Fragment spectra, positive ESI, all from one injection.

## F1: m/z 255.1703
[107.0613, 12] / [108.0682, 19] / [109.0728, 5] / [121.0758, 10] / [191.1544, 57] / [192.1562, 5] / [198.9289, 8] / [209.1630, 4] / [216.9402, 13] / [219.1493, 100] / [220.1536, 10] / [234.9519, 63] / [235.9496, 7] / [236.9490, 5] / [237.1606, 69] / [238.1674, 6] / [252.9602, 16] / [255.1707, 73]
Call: Ion C13H23N2O3+, likely [M+H]+ of C13H22N2O3; structure open. Class: Hydroxy acids and derivatives. Confidence 0.98. RT 2.4 min.
Peaks: 255.1707 = C13H23N2O3+ (precursor) | 237.1606 = C13H21N2O2+ | 219.1493 = C13H19N2O+ | 209.1630 = C12H21N2O+ | 191.1544 = C12H19N2+ | 121.0758 = C7H9N2+ | 107.0613 = C6H7N2+

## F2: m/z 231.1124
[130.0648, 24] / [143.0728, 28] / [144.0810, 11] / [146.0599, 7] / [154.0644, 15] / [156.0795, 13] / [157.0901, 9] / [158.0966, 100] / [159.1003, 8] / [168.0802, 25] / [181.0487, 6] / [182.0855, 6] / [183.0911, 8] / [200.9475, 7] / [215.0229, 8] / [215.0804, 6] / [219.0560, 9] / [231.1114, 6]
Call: Tentative: Tetrahydroharman-3-carboxylic acid (C13H14N2O2, [M+H]+), CC1NC(C(=O)O)Cc2c1[nH]c1ccccc21, or a close isomer. RT 2.4 min.
Peaks: 231.1114 = C13H15N2O2+ (precursor) | 168.0802 = C12H10N+ | 158.0966 = C11H12N+ | 156.0795 = C11H10N+ | 154.0644 = C11H8N+ | 146.0599 = C9H8NO+ | 144.0810 = C10H10N+ | 130.0648 = C9H8N+

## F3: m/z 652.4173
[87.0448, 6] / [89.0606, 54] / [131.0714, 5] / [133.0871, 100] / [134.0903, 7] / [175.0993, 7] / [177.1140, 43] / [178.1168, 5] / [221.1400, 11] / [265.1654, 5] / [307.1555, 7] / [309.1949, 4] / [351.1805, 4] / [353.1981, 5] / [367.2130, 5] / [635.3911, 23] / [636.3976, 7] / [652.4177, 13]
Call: The ion is C28H62NO15+. Class: Organooxygen compounds. Confidence 1.00. RT 3.5 min.
Peaks: 652.4177 = C28H62NO15+ (precursor) | 635.3911 = C28H59O15+ | 351.1805 = C19H27O6+ | 307.1555 = C17H23O5+ | 265.1654 = C12H25O6+ | 221.1400 = C10H21O5+ | 133.0871 = C6H13O3+ | 131.0714 = C6H11O3+ | 89.0606 = C4H9O2+ | 87.0448 = C4H7O2+

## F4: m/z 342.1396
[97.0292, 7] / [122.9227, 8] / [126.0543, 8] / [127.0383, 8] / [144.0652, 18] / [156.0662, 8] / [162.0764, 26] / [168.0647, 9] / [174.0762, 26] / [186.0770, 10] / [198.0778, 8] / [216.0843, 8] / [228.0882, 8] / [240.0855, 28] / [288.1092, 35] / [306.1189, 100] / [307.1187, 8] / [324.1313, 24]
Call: Ion C12H24NO10+, likely [M+H]+ of C12H23NO10; structure open. Confidence 0.96. RT 0.2 min.
Peaks: 324.1313 = C12H22NO9+ | 306.1189 = C12H20NO8+ | 288.1092 = C12H18NO7+ | 240.0855 = C11H14NO5+ | 228.0882 = C10H14NO5+ | 216.0843 = C9H14NO5+ | 198.0778 = C9H12NO4+ | 186.0770 = C8H12NO4+ | 174.0762 = C7H12NO4+ | 168.0647 = C8H10NO3+ | 162.0764 = C6H12NO4+ | 156.0662 = C7H10NO3+ | 144.0652 = C6H10NO3+ | 127.0383 = C6H7O3+ | 126.0543 = C6H8NO2+ | 97.0292 = C5H5O2+

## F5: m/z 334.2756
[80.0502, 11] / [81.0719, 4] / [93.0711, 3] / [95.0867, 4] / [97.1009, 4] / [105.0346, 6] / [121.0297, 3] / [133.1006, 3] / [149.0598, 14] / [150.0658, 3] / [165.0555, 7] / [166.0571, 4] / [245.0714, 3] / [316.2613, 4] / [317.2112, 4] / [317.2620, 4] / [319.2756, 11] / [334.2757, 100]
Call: The ion is C21H36NO2+. Confidence 1.00. RT 5.2 min.
Ranked candidates for C21H36NO2 [M]+: 16-pyridin-1-ium-1-ylhexadecanoic acid, O=C(O)CCCCCCCCCCCCCCC[n+]1ccccc1, p=0.23 | none of these, p=0.77
Peaks: 334.2757 = C21H36NO2+ (precursor) | 316.2613 = C21H34NO+ | 149.0598 = C9H9O2+ | 133.1006 = C10H13+ | 121.0297 = C7H5O2+ | 105.0346 = C7H5O+ | 97.1009 = C7H13+ | 95.0867 = C7H11+ | 93.0711 = C7H9+ | 80.0502 = C5H6N+

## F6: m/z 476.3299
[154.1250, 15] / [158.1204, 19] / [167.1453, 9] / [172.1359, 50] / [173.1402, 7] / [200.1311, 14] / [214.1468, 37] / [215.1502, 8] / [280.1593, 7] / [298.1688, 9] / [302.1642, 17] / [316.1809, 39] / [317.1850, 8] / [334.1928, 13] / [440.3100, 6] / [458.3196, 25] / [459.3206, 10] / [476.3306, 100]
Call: C28H47NO3P+ fits the precursor and fragments; [M+H]+ of C28H46NO3P. Structure not assigned. RT 4.2 min.

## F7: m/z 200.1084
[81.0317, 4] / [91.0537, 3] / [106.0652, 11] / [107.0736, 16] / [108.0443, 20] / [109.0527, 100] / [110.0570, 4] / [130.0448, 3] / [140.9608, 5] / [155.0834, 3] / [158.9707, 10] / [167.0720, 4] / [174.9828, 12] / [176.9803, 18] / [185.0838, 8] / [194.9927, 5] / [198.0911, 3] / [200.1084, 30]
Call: Ion C13H14NO+, likely [M+H]+ of C13H13NO; structure open. Confidence 0.95. RT 5.1 min.
Peaks: 200.1084 = C13H14NO+ (precursor) | 108.0443 = C6H6NO+ | 106.0652 = C7H8N+

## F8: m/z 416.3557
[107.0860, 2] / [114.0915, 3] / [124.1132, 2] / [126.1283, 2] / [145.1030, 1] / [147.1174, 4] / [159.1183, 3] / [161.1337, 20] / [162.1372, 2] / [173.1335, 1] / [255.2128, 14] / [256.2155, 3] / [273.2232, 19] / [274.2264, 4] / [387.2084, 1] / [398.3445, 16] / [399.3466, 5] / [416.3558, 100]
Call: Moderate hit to Tomatidine, CC1CCC2(NC1)OC1CC3C4CCC5CC(O)CCC5(C)C4CCC3(C)C1C2C; C27H45NO2 as [M+H]+. The formula is firmer than the structure. RT 5.0 min.
Peaks: 416.3558 = C27H46NO2+ (precursor) | 398.3445 = C27H44NO+ | 273.2232 = C19H29O+ | 255.2128 = C19H27+ | 161.1337 = C12H17+ | 159.1183 = C12H15+ | 147.1174 = C11H15+ | 126.1283 = C8H16N+ | 124.1132 = C8H14N+ | 114.0915 = C6H12NO+ | 107.0860 = C8H11+

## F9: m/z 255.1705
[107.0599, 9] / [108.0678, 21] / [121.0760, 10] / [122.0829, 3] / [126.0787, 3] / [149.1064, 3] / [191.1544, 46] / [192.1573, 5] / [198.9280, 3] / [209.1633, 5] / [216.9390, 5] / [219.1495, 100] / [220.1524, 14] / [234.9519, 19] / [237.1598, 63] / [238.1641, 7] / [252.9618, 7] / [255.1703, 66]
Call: The ion is C13H23N2O3+. Confidence 0.98. RT 2.4 min.
Ranked candidates for C13H22N2O3 [M+H]+: O=C(O)CCCCCCCCC(O)c1cnc[nH]1 (in silico), p=0.11 | none of these, p=0.89
Peaks: 255.1703 = C13H23N2O3+ (precursor) | 237.1598 = C13H21N2O2+ | 219.1495 = C13H19N2O+ | 209.1633 = C12H21N2O+ | 191.1544 = C12H19N2+ | 121.0760 = C7H9N2+ | 107.0599 = C6H7N2+

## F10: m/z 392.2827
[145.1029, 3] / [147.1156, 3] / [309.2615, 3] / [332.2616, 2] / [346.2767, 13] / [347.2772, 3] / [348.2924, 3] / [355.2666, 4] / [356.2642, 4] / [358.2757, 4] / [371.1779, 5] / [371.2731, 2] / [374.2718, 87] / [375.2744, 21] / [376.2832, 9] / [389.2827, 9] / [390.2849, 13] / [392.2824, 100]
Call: The ion is C23H38NO4+. Confidence 0.98. RT 5.1 min.
Peaks: 392.2824 = C23H38NO4+ (precursor) | 374.2718 = C23H36NO3+ | 346.2767 = C22H36NO2+

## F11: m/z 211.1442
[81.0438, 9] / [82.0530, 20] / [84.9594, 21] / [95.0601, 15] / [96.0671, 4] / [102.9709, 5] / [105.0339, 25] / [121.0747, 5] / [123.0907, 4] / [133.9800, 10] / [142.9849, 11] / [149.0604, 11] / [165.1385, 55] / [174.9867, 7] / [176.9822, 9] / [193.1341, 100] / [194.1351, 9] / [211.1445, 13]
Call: Ion C11H19N2O2+, likely [M+H]+ of C11H18N2O2; structure open. Confidence 0.99. RT 2.0 min.
Ranked candidates for C11H18N2O2 [M+H]+: 8-(1H-imidazol-2-yl)octanoic acid, O=C(O)CCCCCCCc1ncc[nH]1, p=0.15 | 8-(1H-imidazol-5-yl)octanoic acid, O=C(O)CCCCCCCc1cnc[nH]1, p=0.07 | 7-(1-methylimidazol-2-yl)heptanoic acid, Cn1ccnc1CCCCCCC(=O)O, p=0.04 | none of these, p=0.74
Peaks: 211.1445 = C11H19N2O2+ (precursor) | 193.1341 = C11H17N2O+ | 165.1385 = C10H17N2+ | 123.0907 = C7H11N2+ | 121.0747 = C7H9N2+ | 105.0339 = C7H5O+ | 95.0601 = C5H7N2+ | 81.0438 = C4H5N2+

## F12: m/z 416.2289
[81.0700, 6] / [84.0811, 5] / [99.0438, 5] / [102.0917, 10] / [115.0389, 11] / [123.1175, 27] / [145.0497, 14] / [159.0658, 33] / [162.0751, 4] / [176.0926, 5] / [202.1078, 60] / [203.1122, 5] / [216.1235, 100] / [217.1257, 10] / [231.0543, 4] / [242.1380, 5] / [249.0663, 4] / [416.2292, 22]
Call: Ion C20H34NO8+, likely [M+H]+ of C20H33NO8; structure open. Confidence 0.97. RT 2.9 min.
Ranked candidates for C20H33NO8 [M+H]+: COC(=O)CCC(=O)OCCN1C(C)(C)CC(OC(=O)CCC(=O)O)CC1(C)C (in silico), p=0.17 | none of these, p=0.83
Peaks: 416.2292 = C20H34NO8+ (precursor) | 242.1380 = C12H20NO4+ | 216.1235 = C10H18NO4+ | 202.1078 = C9H16NO4+ | 176.0926 = C7H14NO4+ | 162.0751 = C6H12NO4+ | 159.0658 = C7H11O4+ | 145.0497 = C6H9O4+ | 123.1175 = C9H15+ | 115.0389 = C5H7O3+ | 102.0917 = C5H12NO+ | 99.0438 = C5H7O2+ | 84.0811 = C5H10N+ | 81.0700 = C6H9+

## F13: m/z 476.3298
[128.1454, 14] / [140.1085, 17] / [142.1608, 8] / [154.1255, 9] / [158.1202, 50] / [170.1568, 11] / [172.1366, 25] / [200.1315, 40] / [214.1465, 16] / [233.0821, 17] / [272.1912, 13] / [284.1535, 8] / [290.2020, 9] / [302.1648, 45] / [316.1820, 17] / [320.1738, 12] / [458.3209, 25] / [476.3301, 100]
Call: Ion C28H47NO3P+; neutral C28H46NO3P, RDBE 7; structure open. RT 4.2 min.

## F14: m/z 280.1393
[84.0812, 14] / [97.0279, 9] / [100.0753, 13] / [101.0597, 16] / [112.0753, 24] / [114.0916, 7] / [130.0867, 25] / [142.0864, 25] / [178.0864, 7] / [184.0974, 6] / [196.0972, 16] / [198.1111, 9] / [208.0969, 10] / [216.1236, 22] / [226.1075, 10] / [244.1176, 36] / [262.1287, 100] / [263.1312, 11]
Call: Level 3: related to the [M+H]+ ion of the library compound, CC(CO)NC(C=O)C(O)C(O)C(O)CO, with +C2H2O (+42.0106 Da). So [M+H]+ of C11H21NO7. Treat the relationship as a lead only. RT 0.3 min.
Peaks: 262.1287 = C11H20NO6+ | 244.1176 = C11H18NO5+ | 226.1075 = C11H16NO4+ | 216.1236 = C10H18NO4+ | 208.0969 = C11H14NO3+ | 198.1111 = C10H16NO3+ | 196.0972 = C10H14NO3+ | 184.0974 = C9H14NO3+ | 142.0864 = C7H12NO2+ | 130.0867 = C6H12NO2+ | 114.0916 = C6H12NO+ | 112.0753 = C6H10NO+ | 100.0753 = C5H10NO+ | 97.0279 = C5H5O2+ | 84.0812 = C5H10N+

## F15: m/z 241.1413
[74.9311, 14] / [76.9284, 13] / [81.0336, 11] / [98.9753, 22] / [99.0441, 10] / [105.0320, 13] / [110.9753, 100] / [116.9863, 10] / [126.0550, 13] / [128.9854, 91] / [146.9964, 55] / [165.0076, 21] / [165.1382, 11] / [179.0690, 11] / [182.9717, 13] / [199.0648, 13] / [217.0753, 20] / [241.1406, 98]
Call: Not annotated. RT 2.6 min.

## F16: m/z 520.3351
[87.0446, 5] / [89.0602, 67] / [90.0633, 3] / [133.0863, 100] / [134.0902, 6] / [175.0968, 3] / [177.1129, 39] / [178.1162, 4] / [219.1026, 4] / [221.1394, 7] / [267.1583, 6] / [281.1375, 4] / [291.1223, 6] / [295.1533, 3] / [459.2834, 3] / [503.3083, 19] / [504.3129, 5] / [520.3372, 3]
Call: Level 3: C22H46O12 | [M+NH4]+ | undecaethylene glycol or isomer | O(CCOCCO)CCOCCOCCOCCOCCOCCOCCOCCOCCO. RT 3.2 min.
Peaks: 520.3372 = C22H50NO12+ (precursor) | 503.3083 = C22H47O12+ | 221.1394 = C10H21O5+ | 177.1129 = C8H17O4+ | 175.0968 = C8H15O4+ | 133.0863 = C6H13O3+ | 89.0602 = C4H9O2+ | 87.0446 = C4H7O2+

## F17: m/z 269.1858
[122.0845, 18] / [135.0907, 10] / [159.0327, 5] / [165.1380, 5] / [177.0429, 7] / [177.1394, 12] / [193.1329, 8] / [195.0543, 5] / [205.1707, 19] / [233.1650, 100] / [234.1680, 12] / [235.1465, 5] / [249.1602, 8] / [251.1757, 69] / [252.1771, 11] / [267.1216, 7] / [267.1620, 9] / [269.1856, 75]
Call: Ion formula probably C14H25N2O3+. Confidence 0.60. RT 2.7 min.
Peaks: 269.1856 = C14H25N2O3+ (precursor) | 251.1757 = C14H23N2O2+ | 235.1465 = C13H19N2O2+ | 233.1650 = C14H21N2O+ | 205.1707 = C13H21N2+ | 193.1329 = C11H17N2O+ | 177.1394 = C11H17N2+ | 165.1380 = C10H17N2+ | 135.0907 = C8H11N2+

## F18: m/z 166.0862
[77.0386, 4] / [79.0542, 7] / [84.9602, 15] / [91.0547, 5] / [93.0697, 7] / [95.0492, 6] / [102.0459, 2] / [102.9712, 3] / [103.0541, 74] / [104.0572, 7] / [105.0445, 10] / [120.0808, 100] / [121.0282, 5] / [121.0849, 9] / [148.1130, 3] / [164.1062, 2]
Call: Level 3: C9H11NO2 | [M+H]+ | Phenylalanine or isomer | O=C(O)C(N)Cc1ccccc1. RT 0.5 min.
Peaks: 120.0808 = C8H10N+ | 103.0541 = C8H7+ | 95.0492 = C6H7O+ | 93.0697 = C7H9+ | 91.0547 = C7H7+ | 79.0542 = C6H7+

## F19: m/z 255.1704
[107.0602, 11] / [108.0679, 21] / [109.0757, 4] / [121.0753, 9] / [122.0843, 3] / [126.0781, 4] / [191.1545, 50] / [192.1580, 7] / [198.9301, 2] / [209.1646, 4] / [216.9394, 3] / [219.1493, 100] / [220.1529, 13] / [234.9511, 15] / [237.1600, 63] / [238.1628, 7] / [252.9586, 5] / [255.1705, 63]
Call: Ion C13H23N2O3+, likely [M+H]+ of C13H22N2O3; structure open. Class: Hydroxy acids and derivatives. Confidence 0.98. RT 2.5 min.
Peaks: 255.1705 = C13H23N2O3+ (precursor) | 237.1600 = C13H21N2O2+ | 219.1493 = C13H19N2O+ | 209.1646 = C12H21N2O+ | 191.1545 = C12H19N2+ | 121.0753 = C7H9N2+ | 107.0602 = C6H7N2+

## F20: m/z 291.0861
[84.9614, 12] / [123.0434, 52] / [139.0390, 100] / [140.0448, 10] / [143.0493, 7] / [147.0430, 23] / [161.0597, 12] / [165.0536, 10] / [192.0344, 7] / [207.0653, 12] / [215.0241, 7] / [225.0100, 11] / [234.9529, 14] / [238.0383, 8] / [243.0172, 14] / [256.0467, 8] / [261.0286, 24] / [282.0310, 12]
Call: The ion is C15H15O6+. Class: Flavonoids. Confidence 1.00. RT 1.7 min.
Ranked candidates for C15H14O6 [M+H]+: epicatechin, Oc1cc(O)c2c(c1)OC(c1ccc(O)c(O)c1)C(O)C2, p=0.36 | 3`,4,4`,5,7-Pentahydroxyflavan, Oc1cc(O)c2c(c1)OC(c1ccc(O)c(O)c1)CC2O, p=0.05 | none of these, p=0.59
Peaks: 207.0653 = C11H11O4+ | 165.0536 = C9H9O3+ | 161.0597 = C10H9O2+ | 147.0430 = C9H7O2+ | 143.0493 = C10H7O+ | 139.0390 = C7H7O3+ | 123.0434 = C7H7O2+

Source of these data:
Source: Homo sapiens
Mass spectrometer: impact
Study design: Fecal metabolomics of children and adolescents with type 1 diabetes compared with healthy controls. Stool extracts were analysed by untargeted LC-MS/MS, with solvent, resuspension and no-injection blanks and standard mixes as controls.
Sample: method: C18 reverse phase, positive ESI, Bruker Maxis Impact; clinical group: healthy; extract: methanol-water (1:1); material: feces
Dataset: SEED Grants - - Fecal
